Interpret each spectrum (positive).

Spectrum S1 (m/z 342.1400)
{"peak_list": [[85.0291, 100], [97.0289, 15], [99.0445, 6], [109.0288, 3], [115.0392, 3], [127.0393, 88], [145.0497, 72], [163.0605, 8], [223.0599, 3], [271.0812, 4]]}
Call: Ion C12H24NO10+, likely [M+NH4]+ of C12H20O10; structure open. (p = 1.00). RT = 4.4 min.
Candidates for C12H20O10 [M+NH4]+, with the chance of each: bis-fructose 2',1:2,1'-dianhydride, OCC1OC2(COC3(CO2)OC(CO)C(O)C3O)C(O)C1O, p=0.11 | OCC1OC(O)C(O)C(O)C1OC1OC2COC(C2O)C1O, p=0.10 | OCC1OC2OCC3(OCC(O)C(O)C3O)OC2C(O)C1O, p=0.10 | OCC1OC2OC3C(OC(CO)C(O)C3O)OC2C(O)C1O, p=0.10 | OCC1OC2OCC3(OC(CO)C(O)C3O)OC2C(O)C1O, p=0.09 | not listed, p=0.50
Fragment ions: 85.0291 C4H5O2+ | 97.0289 C5H5O2+ | 99.0445 C5H7O2+ | 127.0393 C6H7O3+ | 145.0497 C6H9O4+ | 163.0605 C6H11O5+

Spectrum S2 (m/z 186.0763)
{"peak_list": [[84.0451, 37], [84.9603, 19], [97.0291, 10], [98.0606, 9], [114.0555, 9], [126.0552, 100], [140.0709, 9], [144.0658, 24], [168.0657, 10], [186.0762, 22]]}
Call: The ion is C8H12NO4+. (p = 1.00). RT = 4.4 min.
Candidates, with the chance of each: CC(=O)NC1C2OCC(O2)C(O)C1O as [M+H-H2O]+, p=0.06 | N-acetylglucosamine, CC(=O)NC1C(O)OC(CO)C(O)C1O as [M+H-2H2O]+, p=0.05 | CC(=O)NC1=CC(O)C(CO)OC1O as [M+H-H2O]+, p=0.03 | not listed, p=0.86
Fragment ions: 84.0451 C4H6NO+ | 97.0291 C5H5O2+ (C3H7NO2 lost) | 98.0606 C5H8NO+ (C3H4O3 lost) | 114.0555 C5H8NO2+ (C3H4O2 lost) | 126.0552 C6H8NO2+ (C2H4O2 lost) | 140.0709 C7H10NO2+ (CH2O2 lost) | 144.0658 C6H10NO3+ (C2H2O lost) | 168.0657 C8H10NO3+ (H2O lost) | 186.0762 C8H12NO4+ (precursor)

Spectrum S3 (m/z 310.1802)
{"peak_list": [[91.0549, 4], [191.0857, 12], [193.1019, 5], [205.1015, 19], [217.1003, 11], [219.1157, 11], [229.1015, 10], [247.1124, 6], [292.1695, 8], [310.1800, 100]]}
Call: The ion is C20H24NO2+. (p = 1.00). RT = 4.5 min.
Fragment ions: 91.0549 C7H7+ | 191.0857 C15H11+ | 193.1019 C15H13+ | 205.1015 C16H13+ | 229.1015 C18H13+ (C2H11NO2 lost) | 247.1124 C18H15O+ (C2H9NO lost) | 292.1695 C20H22NO+ (H2O lost) | 310.1800 C20H24NO2+ (precursor)

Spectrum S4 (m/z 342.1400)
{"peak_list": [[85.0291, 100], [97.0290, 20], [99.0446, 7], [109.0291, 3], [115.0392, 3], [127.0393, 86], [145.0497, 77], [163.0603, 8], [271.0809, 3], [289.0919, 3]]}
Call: Ion C12H24NO10+, likely [M+NH4]+ of C12H20O10; structure open. (p = 1.00). RT = 4.5 min.
Candidates for C12H20O10 [M+NH4]+, with the chance of each: bis-fructose 2',1:2,1'-dianhydride, OCC1OC2(COC3(CO2)OC(CO)C(O)C3O)C(O)C1O, p=0.11 | OCC1OC(O)C(O)C(O)C1OC1OC2COC(C2O)C1O, p=0.10 | OCC1OC2OCC3(OCC(O)C(O)C3O)OC2C(O)C1O, p=0.10 | OCC1OC2OC3C(OC(CO)C(O)C3O)OC2C(O)C1O, p=0.10 | OCC1OC2OCC3(OC(CO)C(O)C3O)OC2C(O)C1O, p=0.09 | not listed, p=0.50
Fragment ions: 85.0291 C4H5O2+ | 97.0290 C5H5O2+ | 99.0446 C5H7O2+ | 127.0393 C6H7O3+ | 145.0497 C6H9O4+ | 163.0603 C6H11O5+

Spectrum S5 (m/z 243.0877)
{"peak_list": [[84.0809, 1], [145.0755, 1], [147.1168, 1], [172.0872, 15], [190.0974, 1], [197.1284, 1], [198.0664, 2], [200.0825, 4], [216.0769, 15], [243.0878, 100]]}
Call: [M+H]+ of lumichrome (C12H10N4O2); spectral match. Cc1cc2nc3[nH]c(=O)[nH]c(=O)c3nc2cc1C. Class: Pteridines and derivatives. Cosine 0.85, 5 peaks. RT = 4.5 min.
Fragment ions: 172.0872 C10H10N3+ (C2HNO2 lost) | 198.0664 C11H8N3O+ (CH3NO lost) | 200.0825 C11H10N3O+ (HNCO lost) | 216.0769 C11H10N3O2+ (HCN lost) | 243.0878 C12H11N4O2+ (precursor)

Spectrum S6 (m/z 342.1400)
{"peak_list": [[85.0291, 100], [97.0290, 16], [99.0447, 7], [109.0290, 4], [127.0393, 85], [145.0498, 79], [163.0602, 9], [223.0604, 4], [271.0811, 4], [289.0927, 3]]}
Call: Ion C12H24NO10+, likely [M+NH4]+ of C12H20O10; structure open. (p = 1.00). RT = 4.6 min.
Candidates for C12H20O10 [M+NH4]+, with the chance of each: bis-fructose 2',1:2,1'-dianhydride, OCC1OC2(COC3(CO2)OC(CO)C(O)C3O)C(O)C1O, p=0.11 | OCC1OC(O)C(O)C(O)C1OC1OC2COC(C2O)C1O, p=0.10 | OCC1OC2OCC3(OCC(O)C(O)C3O)OC2C(O)C1O, p=0.10 | OCC1OC2OC3C(OC(CO)C(O)C3O)OC2C(O)C1O, p=0.10 | OCC1OC2OCC3(OC(CO)C(O)C3O)OC2C(O)C1O, p=0.09 | not listed, p=0.50
Fragment ions: 85.0291 C4H5O2+ | 97.0290 C5H5O2+ | 99.0447 C5H7O2+ | 127.0393 C6H7O3+ | 145.0498 C6H9O4+ | 163.0602 C6H11O5+ | 223.0604 C11H11O5+

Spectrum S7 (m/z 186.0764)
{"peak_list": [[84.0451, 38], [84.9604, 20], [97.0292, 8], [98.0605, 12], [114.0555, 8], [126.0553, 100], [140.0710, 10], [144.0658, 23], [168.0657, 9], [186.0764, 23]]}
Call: The ion is C8H12NO4+. (p = 1.00). RT = 4.6 min.
Candidates, with the chance of each: CC(=O)NC1C2OCC(O2)C(O)C1O as [M+H-H2O]+, p=0.06 | N-acetylglucosamine, CC(=O)NC1C(O)OC(CO)C(O)C1O as [M+H-2H2O]+, p=0.05 | CC(=O)NC1=CC(O)C(CO)OC1O as [M+H-H2O]+, p=0.03 | not listed, p=0.86
Fragment ions: 84.0451 C4H6NO+ | 97.0292 C5H5O2+ (C3H7NO2 lost) | 98.0605 C5H8NO+ (C3H4O3 lost) | 114.0555 C5H8NO2+ (C3H4O2 lost) | 126.0553 C6H8NO2+ (C2H4O2 lost) | 140.0710 C7H10NO2+ (CH2O2 lost) | 144.0658 C6H10NO3+ (C2H2O lost) | 168.0657 C8H10NO3+ (H2O lost) | 186.0764 C8H12NO4+ (precursor)

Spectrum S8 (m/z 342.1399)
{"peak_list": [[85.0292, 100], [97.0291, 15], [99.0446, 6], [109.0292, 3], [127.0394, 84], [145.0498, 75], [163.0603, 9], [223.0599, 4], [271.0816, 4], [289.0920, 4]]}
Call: Ion C12H24NO10+, likely [M+NH4]+ of C12H20O10; structure open. (p = 1.00). RT = 4.7 min.
Candidates for C12H20O10 [M+NH4]+, with the chance of each: bis-fructose 2',1:2,1'-dianhydride, OCC1OC2(COC3(CO2)OC(CO)C(O)C3O)C(O)C1O, p=0.11 | OCC1OC(O)C(O)C(O)C1OC1OC2COC(C2O)C1O, p=0.10 | OCC1OC2OCC3(OCC(O)C(O)C3O)OC2C(O)C1O, p=0.10 | OCC1OC2OC3C(OC(CO)C(O)C3O)OC2C(O)C1O, p=0.10 | OCC1OC2OCC3(OC(CO)C(O)C3O)OC2C(O)C1O, p=0.09 | not listed, p=0.50
Fragment ions: 85.0292 C4H5O2+ | 97.0291 C5H5O2+ | 99.0446 C5H7O2+ | 127.0394 C6H7O3+ | 145.0498 C6H9O4+ | 163.0603 C6H11O5+ | 223.0599 C11H11O5+ | 271.0816 C12H15O7+ (H9NO3 lost)

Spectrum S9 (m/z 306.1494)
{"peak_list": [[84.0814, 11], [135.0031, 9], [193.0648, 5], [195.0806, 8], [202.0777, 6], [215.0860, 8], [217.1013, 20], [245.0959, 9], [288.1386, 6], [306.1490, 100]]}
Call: The ion is C20H20NO2+. Another ion of the same compound would help confirm this. (p = 0.93). RT = 4.8 min.
Fragment ions: 84.0814 C5H10N+ | 193.0648 C14H9O+ | 195.0806 C14H11O+ | 202.0777 C16H10+• | 215.0860 C17H11+ (C3H9NO2 lost) | 217.1013 C17H13+ (C3H7NO2 lost) | 245.0959 C18H13O+ (C2H7NO lost) | 288.1386 C20H18NO+ (H2O lost) | 306.1490 C20H20NO2+ (precursor)

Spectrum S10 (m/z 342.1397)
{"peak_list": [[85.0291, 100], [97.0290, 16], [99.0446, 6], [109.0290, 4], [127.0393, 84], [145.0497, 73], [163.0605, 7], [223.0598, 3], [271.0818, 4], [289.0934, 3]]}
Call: Ion C12H24NO10+, likely [M+NH4]+ of C12H20O10; structure open. (p = 1.00). RT = 4.8 min.
Candidates for C12H20O10 [M+NH4]+, with the chance of each: bis-fructose 2',1:2,1'-dianhydride, OCC1OC2(COC3(CO2)OC(CO)C(O)C3O)C(O)C1O, p=0.11 | OCC1OC(O)C(O)C(O)C1OC1OC2COC(C2O)C1O, p=0.10 | OCC1OC2OCC3(OCC(O)C(O)C3O)OC2C(O)C1O, p=0.10 | OCC1OC2OC3C(OC(CO)C(O)C3O)OC2C(O)C1O, p=0.10 | OCC1OC2OCC3(OC(CO)C(O)C3O)OC2C(O)C1O, p=0.09 | not listed, p=0.50
Fragment ions: 85.0291 C4H5O2+ | 97.0290 C5H5O2+ | 99.0446 C5H7O2+ | 109.0290 C6H5O2+ | 127.0393 C6H7O3+ | 145.0497 C6H9O4+ | 163.0605 C6H11O5+

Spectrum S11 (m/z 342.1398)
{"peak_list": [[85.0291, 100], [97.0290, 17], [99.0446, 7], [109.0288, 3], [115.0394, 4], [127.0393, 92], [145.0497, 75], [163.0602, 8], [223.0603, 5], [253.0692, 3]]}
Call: Ion C12H24NO10+, likely [M+NH4]+ of C12H20O10; structure open. (p = 1.00). RT = 4.9 min.
Candidates for C12H20O10 [M+NH4]+, with the chance of each: bis-fructose 2',1:2,1'-dianhydride, OCC1OC2(COC3(CO2)OC(CO)C(O)C3O)C(O)C1O, p=0.11 | OCC1OC(O)C(O)C(O)C1OC1OC2COC(C2O)C1O, p=0.10 | OCC1OC2OCC3(OCC(O)C(O)C3O)OC2C(O)C1O, p=0.10 | OCC1OC2OC3C(OC(CO)C(O)C3O)OC2C(O)C1O, p=0.10 | OCC1OC2OCC3(OC(CO)C(O)C3O)OC2C(O)C1O, p=0.09 | not listed, p=0.50
Fragment ions: 85.0291 C4H5O2+ | 97.0290 C5H5O2+ | 99.0446 C5H7O2+ | 127.0393 C6H7O3+ | 145.0497 C6H9O4+ | 163.0602 C6H11O5+ | 223.0603 C11H11O5+

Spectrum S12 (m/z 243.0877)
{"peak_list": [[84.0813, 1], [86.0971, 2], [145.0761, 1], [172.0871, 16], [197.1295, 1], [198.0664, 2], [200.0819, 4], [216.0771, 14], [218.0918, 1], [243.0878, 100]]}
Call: [M+H]+, C12H10N4O2, Cc1cc2nc3[nH]c(=O)[nH]c(=O)c3nc2cc1C, lumichrome [level 2]. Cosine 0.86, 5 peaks. RT = 4.9 min.
Fragment ions: 172.0871 C10H10N3+ (C2HNO2 lost) | 198.0664 C11H8N3O+ (CH3NO lost) | 200.0819 C11H10N3O+ (HNCO lost) | 216.0771 C11H10N3O2+ (HCN lost) | 243.0878 C12H11N4O2+ (precursor)

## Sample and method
Organism: Mus musculus
Acquired on: Q Exactive
Preparation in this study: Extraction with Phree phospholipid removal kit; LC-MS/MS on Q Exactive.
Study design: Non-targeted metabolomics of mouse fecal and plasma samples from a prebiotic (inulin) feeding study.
This injection: material: plasma; extract: Phree phospholipid removal kit; treatment: inulin prebiotic
Title: Plasma and Fecal Samples
Repository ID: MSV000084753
